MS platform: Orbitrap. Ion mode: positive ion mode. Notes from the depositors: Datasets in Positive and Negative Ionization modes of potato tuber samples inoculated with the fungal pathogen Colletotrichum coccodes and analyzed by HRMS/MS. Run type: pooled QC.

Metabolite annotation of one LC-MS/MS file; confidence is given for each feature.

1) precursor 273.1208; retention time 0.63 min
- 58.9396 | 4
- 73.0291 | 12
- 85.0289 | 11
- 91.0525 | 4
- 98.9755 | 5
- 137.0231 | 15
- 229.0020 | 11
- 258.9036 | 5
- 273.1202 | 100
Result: Likely formula C13H18N2O3 ([M+Na]+, ion C13H18N2NaO3+). Estimated probability 0.95.
Annotated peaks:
73.0291 = C3H5O2+
85.0289 = C4H5O2+
137.0231 = C7H5O3+
273.1202 = precursor
Possible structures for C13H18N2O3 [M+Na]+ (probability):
Lacosamide, COCC(NC(C)=O)C(=O)NCc1ccccc1 (0.46)
none of these (0.54)

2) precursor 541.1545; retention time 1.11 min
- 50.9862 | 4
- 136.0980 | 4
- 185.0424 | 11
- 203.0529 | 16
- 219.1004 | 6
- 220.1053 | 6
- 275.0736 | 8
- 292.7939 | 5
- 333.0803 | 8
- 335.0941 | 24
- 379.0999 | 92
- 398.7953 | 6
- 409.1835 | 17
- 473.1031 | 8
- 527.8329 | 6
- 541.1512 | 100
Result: Likely formula C22H30O14 ([M+Na]+, ion C22H30NaO14+). Estimated probability 0.96.
Annotated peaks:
185.0424 = C6H10NaO5+
203.0529 = C6H12NaO6+
219.1004 = C11H16NaO3+
275.0736 = C9H16NaO8+
335.0941 = C11H20NaO10+
379.0999 = C16H20NaO9+
409.1835 = C19H30NaO8+
541.1512 = precursor

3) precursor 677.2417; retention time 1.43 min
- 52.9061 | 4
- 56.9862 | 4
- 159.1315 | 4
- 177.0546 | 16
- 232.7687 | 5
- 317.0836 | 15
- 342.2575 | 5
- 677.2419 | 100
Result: Likely formula C31H42O15 ([M+Na]+, ion C31H42NaO15+). Another ion of the same compound would help confirm this. Estimated probability 0.90.
Annotated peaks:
177.0546 = C10H9O3+
317.0836 = C11H18NaO9+
342.2575 = C23H34O2+•
677.2419 = precursor
